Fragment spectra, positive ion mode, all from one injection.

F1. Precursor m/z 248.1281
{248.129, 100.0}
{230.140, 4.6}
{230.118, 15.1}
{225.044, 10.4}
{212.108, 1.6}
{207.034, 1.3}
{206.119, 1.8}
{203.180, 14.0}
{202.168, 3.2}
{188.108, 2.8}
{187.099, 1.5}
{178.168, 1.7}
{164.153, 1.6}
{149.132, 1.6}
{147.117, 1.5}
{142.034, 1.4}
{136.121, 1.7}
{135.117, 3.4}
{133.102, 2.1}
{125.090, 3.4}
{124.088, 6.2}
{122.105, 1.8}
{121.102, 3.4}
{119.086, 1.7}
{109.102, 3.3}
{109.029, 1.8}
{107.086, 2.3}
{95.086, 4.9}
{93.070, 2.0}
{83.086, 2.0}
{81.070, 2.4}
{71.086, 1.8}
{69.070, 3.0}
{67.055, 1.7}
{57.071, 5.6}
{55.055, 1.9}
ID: Ion formula C14H18NO3+; adduct and structure open. RT 777 s.
Assigned peaks: 248.129 C14H18NO3+ precursor | 230.118 C14H16NO2+ (loss of H2O) | 212.108 C14H14NO+ (loss of 2 H2O) | 206.119 C12H16NO2+ (loss of C2H2O) | 188.108 C12H14NO+ (loss of C2H4O2) | 149.132 C11H17+ (loss of C3HNO3) | 147.117 C11H15+ (loss of C3H3NO3) | 135.117 C10H15+ (loss of C4H3NO3) | 133.102 C10H13+ (loss of C4H5NO3) | 121.102 C9H13+ (loss of C5H5NO3) | 119.086 C9H11+ (loss of C5H7NO3) | 109.102 C8H13+ (loss of C6H5NO3) | 109.029 C6H5O2+ (loss of C8H13NO) | 107.086 C8H11+ (loss of C6H7NO3) | 95.086 C7H11+ (loss of C7H7NO3) | 93.070 C7H9+ (loss of C7H9NO3) | 83.086 C6H11+ (loss of C8H7NO3) | 81.070 C6H9+ (loss of C8H9NO3) | 71.086 C5H11+ (loss of C9H7NO3) | 69.070 C5H9+ (loss of C9H9NO3) | 67.055 C5H7+ (loss of C9H11NO3) | 57.071 C4H9+ (loss of C10H9NO3) | 55.055 C4H7+ (loss of C10H11NO3)

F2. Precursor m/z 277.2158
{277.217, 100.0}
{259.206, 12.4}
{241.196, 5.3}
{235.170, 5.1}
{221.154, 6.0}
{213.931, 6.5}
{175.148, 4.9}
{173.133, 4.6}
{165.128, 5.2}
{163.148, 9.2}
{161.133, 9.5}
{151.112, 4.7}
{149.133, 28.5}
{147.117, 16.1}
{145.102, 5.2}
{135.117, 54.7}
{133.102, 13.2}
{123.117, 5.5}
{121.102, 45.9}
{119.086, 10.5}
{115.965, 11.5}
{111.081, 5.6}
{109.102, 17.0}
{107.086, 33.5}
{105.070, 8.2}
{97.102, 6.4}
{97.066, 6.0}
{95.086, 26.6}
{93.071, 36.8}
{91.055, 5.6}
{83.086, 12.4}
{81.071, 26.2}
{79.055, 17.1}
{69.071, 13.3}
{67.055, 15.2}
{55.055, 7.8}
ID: Ion formula C18H29O2+; adduct and structure open. RT 781 s.
Assigned peaks: 277.217 C18H29O2+ precursor | 259.206 C18H27O+ (loss of H2O) | 241.196 C18H25+ (loss of 2 H2O) | 235.170 C15H23O2+ (loss of C3H6) | 221.154 C14H21O2+ (loss of C4H8) | 175.148 C13H19+ (loss of C5H10O2) | 173.133 C13H17+ (loss of C5H12O2) | 165.128 C11H17O+ (loss of C7H12O) | 163.148 C12H19+ (loss of C6H10O2) | 161.133 C12H17+ (loss of C6H12O2) | 151.112 C10H15O+ (loss of C8H14O) | 149.133 C11H17+ (loss of C7H12O2) | 147.117 C11H15+ (loss of C7H14O2) | 145.102 C11H13+ (loss of C7H16O2) | 135.117 C10H15+ (loss of C8H14O2) | 133.102 C10H13+ (loss of C8H16O2) | 123.117 C9H15+ (loss of C9H14O2) | 121.102 C9H13+ (loss of C9H16O2) | 119.086 C9H11+ (loss of C9H18O2) | 111.081 C7H11O+ (loss of C11H18O) | 109.102 C8H13+ (loss of C10H16O2) | 107.086 C8H11+ (loss of C10H18O2) | 105.070 C8H9+ (loss of C10H20O2) | 97.102 C7H13+ (loss of C11H16O2) | 97.066 C6H9O+ (loss of C12H20O) | 95.086 C7H11+ (loss of C11H18O2) | 93.071 C7H9+ (loss of C11H20O2) | 91.055 C7H7+ (loss of C11H22O2) | 83.086 C6H11+ (loss of C12H18O2) | 81.071 C6H9+ (loss of C12H20O2) | 79.055 C6H7+ (loss of C12H22O2) | 69.071 C5H9+ | 67.055 C5H7+ | 55.055 C4H7+

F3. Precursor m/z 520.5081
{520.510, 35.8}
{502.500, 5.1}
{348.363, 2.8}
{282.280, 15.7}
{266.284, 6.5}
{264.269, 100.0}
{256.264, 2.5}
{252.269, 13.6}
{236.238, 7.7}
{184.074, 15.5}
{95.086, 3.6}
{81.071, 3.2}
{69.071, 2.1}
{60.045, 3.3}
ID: Lipid: Cer 18:1;O2/16:0 (C34H67NO3, [M+H-H2O]+). Double-bond positions are not determined. RT 781 s.
Assigned peaks: 520.510 C34H66NO2+ precursor | 502.500 C34H64NO+ (loss of H2O) | 282.280 C18H36NO+ | 264.269 C18H34N+ | 252.269 C17H34N+ | 236.238 C16H30N+

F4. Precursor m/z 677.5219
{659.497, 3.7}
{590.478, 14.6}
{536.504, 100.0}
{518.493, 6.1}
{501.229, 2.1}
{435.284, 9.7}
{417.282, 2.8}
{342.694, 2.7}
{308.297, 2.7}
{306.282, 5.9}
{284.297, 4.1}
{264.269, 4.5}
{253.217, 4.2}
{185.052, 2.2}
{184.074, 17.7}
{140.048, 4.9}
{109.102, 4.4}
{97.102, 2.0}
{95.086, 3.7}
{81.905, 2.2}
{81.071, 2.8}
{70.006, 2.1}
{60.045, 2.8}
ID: No annotation. RT 782 s.

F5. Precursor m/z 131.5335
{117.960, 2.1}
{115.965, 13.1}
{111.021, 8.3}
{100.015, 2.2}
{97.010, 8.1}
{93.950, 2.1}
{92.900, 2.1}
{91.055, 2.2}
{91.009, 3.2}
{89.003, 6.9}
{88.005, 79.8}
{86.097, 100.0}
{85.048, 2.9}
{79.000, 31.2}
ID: No annotation. RT 784 s.

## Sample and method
Source given for the study: cereal vinegar sediment (food)
Mass spectrometer: Q Exactive HF-X
This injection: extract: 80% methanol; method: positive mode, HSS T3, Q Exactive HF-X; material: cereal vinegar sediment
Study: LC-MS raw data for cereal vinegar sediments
